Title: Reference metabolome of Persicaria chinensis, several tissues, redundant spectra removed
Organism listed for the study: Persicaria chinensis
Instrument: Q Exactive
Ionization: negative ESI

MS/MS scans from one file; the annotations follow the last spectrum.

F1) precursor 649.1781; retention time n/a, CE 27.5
TOP | 273.0042
HIGH | 605.1881 [C29H33O14-], 245.0091, 191.0353 [C10H7O4-], 247.0251 [C12H7O6-], 217.0145
MID | 189.0193, 577.1923 [C28H33O13-], 549.1984 [C27H33O12-], 606.1904, 161.0245 [C9H5O3-], 173.0248, 300.9990, 169.0141 [C7H5O5-], 190.0273 [C10H6O4-•], 201.0195, 298.9841
LOW | 451.0543, 543.1121, 219.0295 [C11H7O5-], 631.1666 [C30H31O15-], 145.0294 [C9H5O2-], 229.0142, 603.1711 [C29H31O14-], 246.0146, 335.1124, 163.0400 [C9H7O3-], 177.0196 [C9H5O4-], 218.0206, 235.0251 [C11H7O6-], 147.0451 [C9H7O2-], 649.1769 [C30H33O16- precursor], 117.0345 [C8H5O-], 175.0397 [C10H7O3-], 205.0140, 125.0245 [C6H5O3-]
F2) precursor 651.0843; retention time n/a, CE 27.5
TOP | 275.0200 [C13H7O7-]
HIGH | 633.0739 [C27H21O18-], 300.9992
MID | 169.0144 [C7H5O5-], 125.0247 [C6H5O3-], 257.0088, 231.0302 [C12H7O5-], 203.0348 [C11H7O4-], 229.0148, 249.0402 [C12H9O6-], 293.0309 [C13H9O8-]
LOW | 205.0510 [C11H9O4-], 193.0146 [C9H5O5-], 276.0233, 247.0258 [C12H7O6-], 201.0189, 175.0396 [C10H7O3-], 177.0196 [C9H5O4-], 159.0455 [C10H7O2-], 137.0248 [C7H5O3-], 651.0825 [C27H23O19- precursor], 219.0301 [C11H7O5-], 634.0767, 258.0160, 237.0046, 107.0141, 187.0403 [C11H7O3-], 221.0461 [C11H9O5-], 147.0458, 191.0349, 302.0028, 313.0569, 607.0933, 123.0090, 163.0407, 271.0467
F3) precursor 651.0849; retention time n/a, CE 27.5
TOP | 300.9992
HIGH | 633.0743 [C27H21O18-], 275.0200 [C13H7O7-]
MID | 257.0095
LOW | 125.0247 [C6H5O3-], 229.0145, 231.0304 [C12H7O5-], 634.0775, 302.0033, 169.0148 [C7H5O5-], 203.0347 [C11H7O4-], 249.0415 [C12H9O6-], 163.0041, 201.0197, 247.0249 [C12H7O6-], 245.0096, 193.0146, 651.0828 [C27H23O19- precursor], 137.0246, 276.0234, 293.0302, 421.0426, 123.0089, 185.0250, 191.0358, 173.0246, 205.0507, 159.0455, 273.0041, 175.0400, 211.0253, 219.0293, 274.0112, 177.0196, 271.0454, 615.0571
F4) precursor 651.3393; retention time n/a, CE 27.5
TOP | 125.0246 [C6H5O3-]
HIGH | 651.3381 [C34H51O12- precursor], 81.0346 [C5H5O-], 525.3078 [C28H45O9-], 365.2334 [C21H33O5-]
MID | 57.0346 [C3H5O-], 507.2964 [C28H43O8-], 151.0400 [C8H7O3-], 71.0138 [C3H3O2-], 177.0557 [C10H9O3-], 69.0346 [C4H5O-]
LOW | 481.2816 [C26H41O8-], 607.3452, 95.0502 [C6H7O-], 107.0504 [C7H7O-], 279.2347, 239.2020 [C15H27O2-], 633.3317, 391.2477, 489.2865 [C28H41O7-], 471.2743, 419.2437 [C24H35O6-], 70.0138, 83.0140 [C4H3O2-], 321.2442 [C20H33O3-], 169.0144 [C7H5O5-], 526.3101, 83.0503 [C5H7O-], 589.3381 [C33H49O9-], 97.0297 [C5H5O2-], 67.0189 [C4H3O-], 445.2598 [C26H37O6-], 65.0398, 366.2371, 463.2695, 109.0660
F5) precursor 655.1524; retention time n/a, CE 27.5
TOP | 655.1522 [C28H31O18- precursor]
HIGH | 316.0223 [C15H8O8-•], 331.0459 [C16H11O8-]
MID | 315.0148, 493.0976, 287.0199, 271.0251, 329.0305 [C16H9O8-]
LOW | 478.0754 [C21H18O13-•], 317.0282, 330.0378 [C16H10O8-•], 259.0250 [C13H7O6-], 243.0299 [C13H7O5-], 69.0016, 477.0677 [C21H17O13-], 151.0039, 125.0246 [C6H5O3-], 178.9988, 269.0100, 332.0498, 161.0246 [C9H5O3-], 494.1029, 169.0143 [C7H5O5-], 203.0354 [C11H7O4-], 301.0359 [C15H9O7-], 270.0171, 288.0251, 479.0808, 215.0354, 272.0297, 286.0124, 231.0301, 242.0220, 314.0064, 199.0405, 328.0234
F6) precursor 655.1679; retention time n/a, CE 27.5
TOP | 313.0358 [C16H9O7-]
HIGH | 299.0200
MID | 270.0175, 271.0249, 475.0921, 314.0410, 298.0121, 285.0409 [C15H9O6-], 315.0512 [C16H11O7-], 300.0272 [C15H8O7-•], 476.0973 [C22H20O12-•], 493.1147 [C26H21O10-]
LOW | 245.0090, 241.0146, 242.0227, 328.1197, 461.0707, 243.0292, 255.0298, 282.0176, 477.1028, 301.0346, 463.1030 [C25H19O9-], 214.0279, 355.0461, 151.0037, 326.0424, 146.0373, 462.0805, 209.1183, 311.0195, 179.0718, 254.0222, 227.0353, 199.0399
F7) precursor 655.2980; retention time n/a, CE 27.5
TOP | 331.1917 [C20H27O4-]
HIGH | 655.2976 [C32H47O14- precursor]
MID | 179.0562 [C6H11O6-], 89.0245 [C3H5O3-], 59.0138 [C2H3O2-], 313.1813 [C20H25O3-], 71.0139 [C3H3O2-], 332.1950
LOW | 101.0246 [C4H5O3-], 287.2018 [C19H27O2-], 119.0352 [C4H7O4-], 113.0246 [C5H5O3-], 269.1914 [C19H25O-], 161.0460 [C6H9O5-], 221.0671 [C8H13O7-], 209.1182, 373.2034, 85.0295, 131.0351
F8) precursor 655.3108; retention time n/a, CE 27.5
TOP | 209.1184 [C12H17O3-], 78.9591 [O3P-]
HIGH | 152.9960 [C3H6O5P-], 623.2836 [C28H48O13P-], 591.2576 [C27H44O12P-]
MID | 363.1215 [C15H24O8P-], 395.1484 [C16H28O9P-], 136.0531 [C8H8O2-•]
LOW | 227.1291 [C12H19O4-], 96.9698 [H2O4P-], 210.1223, 624.2882, 83.0504 [C5H7O-], 493.3156, 611.2723, 163.1129 [C11H15O-], 125.0246 [C6H5O3-], 169.0141 [C7H5O5-], 165.0920 [C10H13O2-], 381.1300, 592.2599, 165.1287 [C11H17O-], 413.1600, 149.0609, 81.0346, 447.3115, 259.1558, 429.2990, 59.0137, 191.1072
F9) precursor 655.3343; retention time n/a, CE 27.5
TOP | 209.1184 [C12H17O3-]
LOW | 227.1290 [C12H19O4-], 210.1217, 637.3231 [C33H49O12-], 253.0930 [C9H17O8-], 83.0504 [C5H7O-], 163.1131 [C11H15O-], 211.1342, 71.0139, 401.2332, 171.1027, 165.1288, 59.0138, 655.3315 [C33H51O13- precursor]
F10) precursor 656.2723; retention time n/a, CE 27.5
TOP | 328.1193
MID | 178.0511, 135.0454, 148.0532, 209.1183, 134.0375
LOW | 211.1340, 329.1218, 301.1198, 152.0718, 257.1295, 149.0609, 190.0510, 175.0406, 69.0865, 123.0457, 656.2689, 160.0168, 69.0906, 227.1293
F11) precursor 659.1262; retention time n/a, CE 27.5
TOP | 659.1256 [C30H27O17- precursor], 169.0145 [C7H5O5-], 125.0246 [C6H5O3-]
MID | 313.0570 [C13H13O9-], 507.1145 [C23H23O13-], 193.0503 [C10H9O4-], 134.0377 [C8H6O2-•]
LOW | 107.0139, 123.0090, 178.0273, 465.0669 [C20H17O13-], 168.0063, 151.0039, 139.0041, 140.0116, 170.0174, 111.0090, 71.0139, 149.0608, 124.0168, 137.0246, 295.0479, 97.0297, 211.0238, 69.0346, 101.0245, 126.0279, 95.0137, 179.0353, 508.1203
F12) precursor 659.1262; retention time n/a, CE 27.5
TOP | 129.0196 [C5H5O4-]
HIGH | 173.0092 [C6H5O6-], 85.0296 [C4H5O2-], 191.0200 [C6H7O7-]
MID | 57.0345 [C3H5O-], 337.0567 [C15H13O9-], 191.0564 [C7H11O6-], 119.0503 [C8H7O-]
LOW | 163.0401 [C9H7O3-], 69.9192, 145.0298 [C9H5O2-], 147.0296, 337.0938, 231.0665, 111.0088, 59.0138, 55.0187
F13) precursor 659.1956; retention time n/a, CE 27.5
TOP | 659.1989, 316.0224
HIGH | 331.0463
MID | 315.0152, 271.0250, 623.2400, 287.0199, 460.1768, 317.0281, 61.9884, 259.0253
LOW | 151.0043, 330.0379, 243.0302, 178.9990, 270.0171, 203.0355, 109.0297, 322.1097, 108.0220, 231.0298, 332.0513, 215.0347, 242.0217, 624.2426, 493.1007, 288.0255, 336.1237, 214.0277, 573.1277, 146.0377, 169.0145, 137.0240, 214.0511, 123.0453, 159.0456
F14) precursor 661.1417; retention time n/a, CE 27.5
TOP | 465.0677 [C20H17O13-]
HIGH | 169.0144 [C7H5O5-], 125.0247 [C6H5O3-]
MID | 313.0569 [C13H13O9-], 466.0706
LOW | 123.0091, 107.0141, 151.0038, 211.0252 [C9H7O6-], 150.0325, 71.0139 [C3H3O2-], 168.0068, 193.0143, 139.0040, 170.0181, 297.0617, 140.0119, 295.0469, 314.0605, 126.0282
F15) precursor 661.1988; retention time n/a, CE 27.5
TOP | 85.0296 [C4H5O2-], 191.0200 [C6H7O7-]
MID | 147.0303 [C5H7O5-], 57.0346 [C3H5O-], 145.0298 [C9H5O2-]
LOW | 337.0568 [C15H13O9-], 293.0668 [C14H13O7-], 59.0138 [C2H3O2-], 300.9995, 117.0350 [C8H5O-], 323.1344, 71.0139, 84.0220, 163.0406, 169.0154
F16) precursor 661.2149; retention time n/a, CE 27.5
TOP | 661.2143 [C32H37O15- precursor]
HIGH | 332.0901 [C17H16O7-•], 493.1513 [C27H25O9-], 123.0089
MID | 169.0144 [C7H5O5-], 162.0324 [C9H6O3-•], 125.0245 [C6H5O3-], 333.0969, 331.0825 [C17H15O7-], 387.1082 [C20H19O8-], 166.9986, 139.0037, 317.0667 [C16H13O7-]
LOW | 318.0742 [C16H14O7-•], 59.0138 [C2H3O2-], 177.0555 [C10H9O3-], 168.0064 [C7H4O5-•], 300.0280 [C15H8O7-•], 95.0141 [C5H3O2-], 347.1136 [C18H19O7-], 275.0204 [C13H7O7-], 445.0799, 494.1546, 71.0138 [C3H3O2-], 643.2016, 183.0301 [C8H7O5-], 151.0039, 140.0115, 301.0353 [C15H9O7-], 314.0798, 111.0091 [C5H3O3-], 163.0402 [C9H7O3-], 79.0189 [C5H3O-], 89.0243 [C3H5O3-], 644.2095, 141.0190 [C6H5O4-]
F17) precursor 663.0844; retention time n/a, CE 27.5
TOP | 613.0473 [C27H17O17-]
HIGH | 247.0250 [C12H7O6-], 273.0044
MID | 123.0090, 631.0555, 245.0093, 201.0193, 125.0245 [C6H5O3-], 229.0145, 614.0487, 95.0139 [C5H3O2-], 191.0358 [C10H7O4-], 217.0141, 291.0144 [C13H7O8-], 169.0141 [C7H5O5-], 166.9988, 145.0298 [C9H5O2-], 300.9985, 203.0350 [C11H7O4-], 231.0302 [C12H7O5-], 298.9830
LOW | 173.0242, 189.0192, 163.0397 [C9H7O3-], 175.0403 [C10H7O3-], 161.0244 [C9H5O3-], 157.0295, 219.0295 [C11H7O5-], 275.0200 [C13H7O7-], 270.9887, 226.9983, 107.0138, 632.0638, 177.0195 [C9H5O4-], 257.0088, 603.0565
F18) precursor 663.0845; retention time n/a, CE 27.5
TOP | 613.0475 [C27H17O17-]
HIGH | 273.0040, 247.0247 [C12H7O6-]
MID | 631.0576 [C27H19O18-], 123.0089, 291.0146 [C13H7O8-], 125.0246 [C6H5O3-], 245.0086, 191.0350 [C10H7O4-], 229.0143, 201.0194, 300.9998, 217.0143, 203.0354 [C11H7O4-], 169.0145 [C7H5O5-], 614.0513, 145.0297 [C9H5O2-], 95.0139 [C5H3O2-], 175.0399 [C10H7O3-], 298.9841
LOW | 173.0246, 189.0188, 231.0299 [C12H7O5-], 275.0205 [C13H7O7-], 219.0294 [C11H7O5-], 163.0408 [C9H7O3-], 161.0247 [C9H5O3-], 166.9987, 157.0295, 147.0452 [C9H7O2-], 263.0198 [C12H7O7-], 603.0629 [C26H19O17-], 270.9888, 226.9985, 663.0806 [C28H23O19- precursor], 587.0687 [C26H19O16-]

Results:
F1 (649.1781): Best ion formula, uncertain: C30H33O16-. Estimated probability 0.83.
F2 (651.0843): Likely formula C27H24O19 ([M-H]-, ion C27H23O19-). Likely class: Tannins.
F3 (651.0849): The ion is C27H23O19-. Estimated probability 1.00.
F4 (651.3393): The ion is C34H51O12-.
F5 (655.1524): Likely formula C28H32O18 ([M-H]-, ion C28H31O18-). Estimated probability 0.99.
Possible structures for C28H32O18 [M-H]- (probability): COc1c(-c2cc(O)c(O)c(OC3OC(CO)C(O)C(O)C3O)c2)oc2cc(OC3OC(CO)C(O)C(O)C3O)cc(O)c2c1=O (in silico) (0.07); COc1c(O)cc(-c2oc3cc(OC4OC(CO)C(O)C(O)C4O)cc(O)c3c(=O)c2OC2OC(CO)C(O)C(O)C2O)cc1O (in silico) (0.07); other (0.86)
F6 (655.1679): Likely formula C32H32O15 ([M-H]-, ion C32H31O15-).
Possible structures for C32H32O15 [M-H]- (probability): COc1cc(C2Oc3cc(-c4cc(=O)c5c(O)cc(OC6OC(CO)C(O)C(O)C6O)cc5o4)cc(OC)c3OC2CO)ccc1O (in silico) (0.19); COc1cc(C2Oc3cc(-c4oc5cc(OC6OC(CO)C(O)C(O)C6O)cc(O)c5c(=O)c4OC)ccc3OC2CO)ccc1O (in silico) (0.03); other (0.78)
F7 (655.2980): Likely formula C32H48O14 ([M-H]-, ion C32H47O14-).
F8 (655.3108): Likely formula C29H53O14P ([M-H]-, ion C29H52O14P-).
F9 (655.3343): Likely formula C33H52O13 ([M-H]-, ion C33H51O13-). Estimated probability 0.76.
F10 (656.2723): No confident match or formula.
F11 (659.1262): Likely formula C30H28O17 ([M-H]-, ion C30H27O17-).
F12 (659.1262): Best ion formula, uncertain: C30H27O17-.
F13 (659.1956): Not annotated.
F14 (661.1417): Likely formula C30H30O17 ([M-H]-, ion C30H29O17-). Estimated probability 0.83.
F15 (661.1988): Best ion formula, uncertain: C28H37O18-. Estimated probability 0.65.
F16 (661.2149): Likely formula C32H38O15 ([M-H]-, ion C32H37O15-). Estimated probability 0.97.
F17 (663.0844): Likely formula C28H24O19 ([M-H]-, ion C28H23O19-). Estimated probability 1.00.
F18 (663.0845): Likely formula C28H24O19 ([M-H]-, ion C28H23O19-). Estimated probability 0.99.
